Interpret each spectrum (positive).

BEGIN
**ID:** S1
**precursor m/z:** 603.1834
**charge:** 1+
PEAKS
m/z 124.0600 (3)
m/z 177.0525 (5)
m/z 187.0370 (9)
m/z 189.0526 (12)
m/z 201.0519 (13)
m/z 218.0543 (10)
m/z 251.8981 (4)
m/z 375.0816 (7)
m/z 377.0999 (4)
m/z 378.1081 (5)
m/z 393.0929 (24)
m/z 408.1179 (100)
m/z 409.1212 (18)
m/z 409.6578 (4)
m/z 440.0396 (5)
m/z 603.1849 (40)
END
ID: C31H32NaO11+; most likely C31H32O11 as [M+Na]+. No structure assigned. Likely class: 2-arylbenzofuran flavonoids. Eluted at 4.3 min.
Peak formulas, by exact mass: 177.0525 C8H10NaO3+ | 187.0370 C9H8NaO3+ | 189.0526 C9H10NaO3+ | 201.0519 C10H10NaO3+ | 377.0999 C20H18NaO6+ | 408.1179 C21H21NaO7+• | 603.1849 C31H32NaO11+ (precursor)
Possible structures for C31H32O11 [M+Na]+ (probability): COc1cc(C(=O)C(CO)Oc2c(OC)cc(C3Oc4c(OC)cc(C=CC=O)cc4C3CO)cc2OC)ccc1O (in silico) 0.16 | something else 0.84

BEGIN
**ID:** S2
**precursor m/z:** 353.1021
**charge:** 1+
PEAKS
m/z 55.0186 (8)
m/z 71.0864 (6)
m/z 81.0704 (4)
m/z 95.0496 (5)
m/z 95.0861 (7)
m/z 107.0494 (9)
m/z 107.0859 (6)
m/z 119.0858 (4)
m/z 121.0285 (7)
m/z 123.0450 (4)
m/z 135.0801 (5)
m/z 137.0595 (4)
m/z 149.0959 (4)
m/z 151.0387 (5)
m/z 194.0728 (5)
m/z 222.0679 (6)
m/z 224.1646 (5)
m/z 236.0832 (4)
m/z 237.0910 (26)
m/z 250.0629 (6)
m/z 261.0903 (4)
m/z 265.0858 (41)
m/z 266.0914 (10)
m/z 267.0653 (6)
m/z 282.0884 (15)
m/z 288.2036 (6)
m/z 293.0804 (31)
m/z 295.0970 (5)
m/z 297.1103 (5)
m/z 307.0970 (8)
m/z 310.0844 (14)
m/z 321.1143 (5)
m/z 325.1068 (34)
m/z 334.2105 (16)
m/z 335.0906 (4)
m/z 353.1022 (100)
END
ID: Composition C20H17O6+; not identified further. Eluted at 4.3 min.
Peak formulas, by exact mass: 55.0186 C3H3O+ | 81.0704 C6H9+ | 95.0496 C6H7O+ | 107.0494 C7H7O+ | 107.0859 C8H11+ | 119.0858 C9H11+ | 121.0285 C7H5O2+ | 123.0450 C7H7O2+ | 135.0801 C9H11O+ | 137.0595 C8H9O2+ | 151.0387 C8H7O3+ | 194.0728 C14H10O+• | 222.0679 C15H10O2+• | 237.0910 C16H13O2+ (loss of C4H4O4) | 250.0629 C16H10O3+• | 265.0858 C17H13O3+ (loss of C3H4O3) | 267.0653 C16H11O4+ (loss of C4H6O2) | 282.0884 C17H14O4+• | 293.0804 C18H13O4+ (loss of C2H4O2) | 295.0970 C18H15O4+ (loss of C2H2O2) | 307.0970 C19H15O4+ (loss of CH2O2) | 310.0844 C18H14O5+• | 325.1068 C19H17O5+ (loss of CO) | 353.1022 C20H17O6+ (precursor)

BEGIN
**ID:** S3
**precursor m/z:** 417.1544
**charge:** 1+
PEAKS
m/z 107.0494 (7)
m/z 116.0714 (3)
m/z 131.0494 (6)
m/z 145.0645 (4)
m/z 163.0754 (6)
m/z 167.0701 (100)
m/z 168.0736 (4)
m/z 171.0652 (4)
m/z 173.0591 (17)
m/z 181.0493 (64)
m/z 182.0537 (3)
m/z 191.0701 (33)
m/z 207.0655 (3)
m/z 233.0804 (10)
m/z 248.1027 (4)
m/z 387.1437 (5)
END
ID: Composition C22H25O8+; not identified further. Eluted at 4.5 min.
Peak formulas, by exact mass: 107.0494 C7H7O+ | 131.0494 C9H7O+ | 145.0645 C10H9O+ | 163.0754 C10H11O2+ | 167.0701 C9H11O3+ | 171.0652 C8H11O4+ | 173.0591 C11H9O2+ | 181.0493 C9H9O4+ | 191.0701 C11H11O3+ | 233.0804 C13H13O4+ (loss of C9H12O4) | 387.1437 C21H23O7+ (loss of CH2O)

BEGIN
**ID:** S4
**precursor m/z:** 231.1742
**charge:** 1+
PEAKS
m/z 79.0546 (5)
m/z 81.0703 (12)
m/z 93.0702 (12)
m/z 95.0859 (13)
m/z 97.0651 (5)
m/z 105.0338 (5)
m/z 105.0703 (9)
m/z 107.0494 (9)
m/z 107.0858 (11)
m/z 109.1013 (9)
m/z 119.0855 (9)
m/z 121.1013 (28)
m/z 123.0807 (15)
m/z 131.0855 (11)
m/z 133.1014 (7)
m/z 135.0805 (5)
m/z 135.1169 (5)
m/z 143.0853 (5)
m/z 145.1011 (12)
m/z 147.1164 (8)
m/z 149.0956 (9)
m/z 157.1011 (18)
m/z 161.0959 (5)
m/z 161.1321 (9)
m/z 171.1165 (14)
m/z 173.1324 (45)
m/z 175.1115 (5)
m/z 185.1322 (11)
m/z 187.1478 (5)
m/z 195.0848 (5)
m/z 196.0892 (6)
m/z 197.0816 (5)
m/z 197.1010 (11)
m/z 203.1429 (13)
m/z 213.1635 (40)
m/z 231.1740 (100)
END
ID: Composition C16H23O+; not identified further. Eluted at 4.6 min.
Peak formulas, by exact mass: 79.0546 C6H7+ (loss of C10H16O) | 81.0703 C6H9+ (loss of C10H14O) | 93.0702 C7H9+ (loss of C9H14O) | 95.0859 C7H11+ (loss of C9H12O) | 97.0651 C6H9O+ (loss of C10H14) | 105.0338 C7H5O+ (loss of C9H18) | 105.0703 C8H9+ (loss of C8H14O) | 107.0494 C7H7O+ (loss of C9H16) | 107.0858 C8H11+ (loss of C8H12O) | 109.1013 C8H13+ (loss of C8H10O) | 119.0855 C9H11+ (loss of C7H12O) | 121.1013 C9H13+ (loss of C7H10O) | 123.0807 C8H11O+ (loss of C8H12) | 131.0855 C10H11+ (loss of C6H12O) | 133.1014 C10H13+ (loss of C6H10O) | 135.0805 C9H11O+ (loss of C7H12) | 135.1169 C10H15+ (loss of C6H8O) | 143.0853 C11H11+ (loss of C5H12O) | 145.1011 C11H13+ (loss of C5H10O) | 147.1164 C11H15+ (loss of C5H8O) | 149.0956 C10H13O+ (loss of C6H10) | 157.1011 C12H13+ (loss of C4H10O) | 161.0959 C11H13O+ (loss of C5H10) | 161.1321 C12H17+ (loss of C4H6O) | 171.1165 C13H15+ (loss of C3H8O) | 173.1324 C13H17+ (loss of C3H6O) | 175.1115 C12H15O+ (loss of C4H8) | 185.1322 C14H17+ (loss of C2H6O) | 187.1478 C14H19+ (loss of C2H4O) | 203.1429 C14H19O+ (loss of C2H4) | 213.1635 C16H21+ (loss of H2O) | 231.1740 C16H23O+ (precursor)

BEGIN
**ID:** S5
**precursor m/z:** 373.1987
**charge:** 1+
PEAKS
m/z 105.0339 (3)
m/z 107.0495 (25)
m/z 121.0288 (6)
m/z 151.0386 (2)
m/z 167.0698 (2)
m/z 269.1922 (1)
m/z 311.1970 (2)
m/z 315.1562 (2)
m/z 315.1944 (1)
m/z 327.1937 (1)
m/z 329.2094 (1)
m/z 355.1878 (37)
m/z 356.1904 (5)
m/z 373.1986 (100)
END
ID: C20H30NaO5+; most likely C20H30O5 as [M+Na]+. No structure assigned. Eluted at 4.3 min.
Peak formulas, by exact mass: 105.0339 C7H5O+ | 107.0495 C7H7O+ | 121.0288 C7H5O2+ | 151.0386 C8H7O3+ | 167.0698 C9H11O3+ | 315.1562 C17H24NaO4+ (loss of C3H6O) | 355.1878 C20H28NaO4+ (loss of H2O) | 373.1986 C20H30NaO5+ (precursor)

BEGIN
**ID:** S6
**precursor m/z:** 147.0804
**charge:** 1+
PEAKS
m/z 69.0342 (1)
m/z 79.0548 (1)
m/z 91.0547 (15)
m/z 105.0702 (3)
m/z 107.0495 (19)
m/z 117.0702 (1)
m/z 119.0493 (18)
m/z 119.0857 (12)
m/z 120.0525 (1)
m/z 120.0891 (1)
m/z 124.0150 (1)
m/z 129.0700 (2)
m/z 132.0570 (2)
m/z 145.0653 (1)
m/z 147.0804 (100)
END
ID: Composition C10H11O+; not identified further. Eluted at 4.2 min.
Peak formulas, by exact mass: 79.0548 C6H7+ (loss of C4H4O) | 91.0547 C7H7+ (loss of C3H4O) | 105.0702 C8H9+ (loss of C2H2O) | 107.0495 C7H7O+ (loss of C3H4) | 119.0493 C8H7O+ (loss of C2H4) | 119.0857 C9H11+ (loss of CO) | 129.0700 C10H9+ (loss of H2O) | 132.0570 C9H8O+• | 147.0804 C10H11O+ (precursor)

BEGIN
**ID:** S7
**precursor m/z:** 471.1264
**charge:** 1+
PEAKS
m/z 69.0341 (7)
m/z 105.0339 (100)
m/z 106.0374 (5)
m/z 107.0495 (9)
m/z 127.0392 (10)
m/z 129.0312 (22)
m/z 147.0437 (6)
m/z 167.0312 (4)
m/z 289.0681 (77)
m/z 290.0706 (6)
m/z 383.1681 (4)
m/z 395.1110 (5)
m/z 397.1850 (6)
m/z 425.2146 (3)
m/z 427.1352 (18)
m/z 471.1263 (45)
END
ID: C22H24NaO10+; most likely C22H24O10 as [M+Na]+. No structure assigned. Eluted at 4.4 min.
Peak formulas, by exact mass: 69.0341 C4H5O+ | 105.0339 C7H5O+ | 107.0495 C7H7O+ | 127.0392 C6H7O3+ | 129.0312 C7H6NaO+ | 147.0437 C9H7O2+ | 289.0681 C13H14NaO6+ (loss of C9H10O4) | 395.1110 C20H20NaO7+ (loss of C2H4O3) | 471.1263 C22H24NaO10+ (precursor)

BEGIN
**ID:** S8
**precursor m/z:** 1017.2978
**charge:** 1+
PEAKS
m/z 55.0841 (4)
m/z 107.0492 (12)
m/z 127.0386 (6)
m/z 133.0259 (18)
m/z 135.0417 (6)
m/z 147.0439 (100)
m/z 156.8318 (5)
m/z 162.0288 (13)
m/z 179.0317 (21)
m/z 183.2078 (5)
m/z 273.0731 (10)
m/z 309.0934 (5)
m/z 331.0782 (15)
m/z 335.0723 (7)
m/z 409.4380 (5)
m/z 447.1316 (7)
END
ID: Unassigned. Eluted at 4.4 min.

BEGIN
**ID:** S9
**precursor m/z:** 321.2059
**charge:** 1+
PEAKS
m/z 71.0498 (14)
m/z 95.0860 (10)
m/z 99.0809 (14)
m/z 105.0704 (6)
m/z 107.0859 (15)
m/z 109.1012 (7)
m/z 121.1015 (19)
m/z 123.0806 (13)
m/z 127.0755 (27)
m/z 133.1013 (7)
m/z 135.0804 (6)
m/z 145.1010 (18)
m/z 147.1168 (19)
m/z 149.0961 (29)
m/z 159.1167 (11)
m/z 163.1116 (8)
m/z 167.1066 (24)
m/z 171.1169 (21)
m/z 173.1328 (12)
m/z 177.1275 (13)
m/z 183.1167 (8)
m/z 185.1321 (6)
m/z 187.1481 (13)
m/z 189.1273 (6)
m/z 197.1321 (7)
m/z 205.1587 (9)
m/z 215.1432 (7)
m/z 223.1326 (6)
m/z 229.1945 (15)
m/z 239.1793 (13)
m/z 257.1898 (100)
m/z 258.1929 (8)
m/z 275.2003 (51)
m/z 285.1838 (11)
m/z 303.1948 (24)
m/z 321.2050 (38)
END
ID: C19H29O4+; most likely C19H28O4 as [M+H]+. No structure assigned. Eluted at 4.3 min.
Peak formulas, by exact mass: 71.0498 C4H7O+ | 95.0860 C7H11+ | 99.0809 C6H11O+ | 105.0704 C8H9+ | 107.0859 C8H11+ | 109.1012 C8H13+ | 121.1015 C9H13+ | 123.0806 C8H11O+ (loss of C11H18O3) | 127.0755 C7H11O2+ (loss of C12H18O2) | 133.1013 C10H13+ (loss of C9H16O4) | 135.0804 C9H11O+ (loss of C10H18O3) | 145.1010 C11H13+ (loss of C8H16O4) | 147.1168 C11H15+ (loss of C8H14O4) | 149.0961 C10H13O+ (loss of C9H16O3) | 159.1167 C12H15+ (loss of C7H14O4) | 163.1116 C11H15O+ (loss of C8H14O3) | 167.1066 C10H15O2+ (loss of C9H14O2) | 171.1169 C13H15+ (loss of C6H14O4) | 173.1328 C13H17+ (loss of C6H12O4) | 177.1275 C12H17O+ (loss of C7H12O3) | 185.1321 C14H17+ (loss of C5H12O4) | 187.1481 C14H19+ (loss of C5H10O4) | 189.1273 C13H17O+ (loss of C6H12O3) | 205.1587 C14H21O+ (loss of C5H8O3) | 215.1432 C15H19O+ (loss of C4H10O3) | 223.1326 C13H19O3+ (loss of C6H10O) | 229.1945 C17H25+ (loss of C2H4O4) | 239.1793 C18H23+ (loss of CH6O4) | 257.1898 C18H25O+ (loss of CH2O2 + H2O) | 275.2003 C18H27O2+ (loss of CH2O2) | 321.2050 C19H29O4+ (precursor)

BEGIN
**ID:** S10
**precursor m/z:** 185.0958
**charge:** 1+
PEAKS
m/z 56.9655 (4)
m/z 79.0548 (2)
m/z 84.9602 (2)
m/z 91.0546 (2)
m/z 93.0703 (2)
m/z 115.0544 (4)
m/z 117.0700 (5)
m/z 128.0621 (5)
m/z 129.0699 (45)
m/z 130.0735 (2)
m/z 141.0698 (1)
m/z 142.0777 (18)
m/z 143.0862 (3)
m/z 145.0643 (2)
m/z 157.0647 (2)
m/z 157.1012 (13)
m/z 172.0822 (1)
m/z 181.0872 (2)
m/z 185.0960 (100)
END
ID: Composition C13H13O+; not identified further. Eluted at 4.6 min.
Peak formulas, by exact mass: 79.0548 C6H7+ (loss of C7H6O) | 115.0544 C9H7+ (loss of C4H6O) | 117.0700 C9H9+ (loss of C4H4O) | 128.0621 C10H8+• | 129.0699 C10H9+ (loss of C3H4O) | 142.0777 C11H10+• | 143.0862 C11H11+ (loss of C2H2O) | 145.0643 C10H9O+ (loss of C3H4) | 157.0647 C11H9O+ (loss of C2H4) | 157.1012 C12H13+ (loss of CO) | 185.0960 C13H13O+ (precursor)

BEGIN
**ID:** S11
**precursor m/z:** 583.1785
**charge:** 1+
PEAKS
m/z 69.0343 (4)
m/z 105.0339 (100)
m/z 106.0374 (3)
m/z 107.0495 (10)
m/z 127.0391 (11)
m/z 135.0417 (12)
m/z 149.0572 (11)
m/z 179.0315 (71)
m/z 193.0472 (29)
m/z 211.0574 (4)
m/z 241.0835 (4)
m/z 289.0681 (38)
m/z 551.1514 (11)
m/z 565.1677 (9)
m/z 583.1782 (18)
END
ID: C28H32NaO12+; most likely C28H32O12 as [M+Na]+. No structure assigned. Likely class: Organooxygen compounds. Eluted at 4.3 min.
Peak formulas, by exact mass: 69.0343 C4H5O+ | 105.0339 C7H5O+ | 107.0495 C7H7O+ | 127.0391 C6H7O3+ | 135.0417 C6H8NaO2+ | 149.0572 C7H10NaO2+ | 179.0315 C7H8NaO4+ | 193.0472 C8H10NaO4+ | 211.0574 C8H12NaO5+ | 289.0681 C13H14NaO6+ | 551.1514 C27H28NaO11+ (loss of CH4O) | 565.1677 C28H30NaO11+ (loss of H2O) | 583.1782 C28H32NaO12+ (precursor)

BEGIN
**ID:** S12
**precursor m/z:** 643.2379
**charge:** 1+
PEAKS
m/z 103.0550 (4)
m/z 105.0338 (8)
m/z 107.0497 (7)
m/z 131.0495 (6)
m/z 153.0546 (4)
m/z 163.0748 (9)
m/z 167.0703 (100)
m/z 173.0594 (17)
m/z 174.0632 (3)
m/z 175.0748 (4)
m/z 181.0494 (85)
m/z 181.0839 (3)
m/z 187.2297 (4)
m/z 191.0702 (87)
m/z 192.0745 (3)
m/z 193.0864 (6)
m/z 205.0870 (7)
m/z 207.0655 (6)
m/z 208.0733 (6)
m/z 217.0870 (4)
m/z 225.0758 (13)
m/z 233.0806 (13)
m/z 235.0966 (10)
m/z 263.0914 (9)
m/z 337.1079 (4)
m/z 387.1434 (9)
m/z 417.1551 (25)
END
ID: C33H39O13+; most likely C33H38O13 as [M+H]+. No structure assigned. Likely class: Furanoid lignans. Eluted at 4.3 min.
Peak formulas, by exact mass: 103.0550 C8H7+ | 105.0338 C7H5O+ | 107.0497 C7H7O+ | 131.0495 C9H7O+ | 153.0546 C8H9O3+ | 163.0748 C10H11O2+ | 167.0703 C9H11O3+ | 173.0594 C11H9O2+ | 181.0494 C9H9O4+ | 191.0702 C11H11O3+ | 193.0864 C11H13O3+ | 205.0870 C12H13O3+ | 207.0655 C11H11O4+ | 225.0758 C11H13O5+ | 233.0806 C13H13O4+ | 235.0966 C13H15O4+ | 263.0914 C14H15O5+ | 337.1079 C20H17O5+ | 387.1434 C21H23O7+ | 417.1551 C22H25O8+

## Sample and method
MS platform: Q Exactive
Sample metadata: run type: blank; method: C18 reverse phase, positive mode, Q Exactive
Data set: ONR Primary - Stool and Plasma
Tags: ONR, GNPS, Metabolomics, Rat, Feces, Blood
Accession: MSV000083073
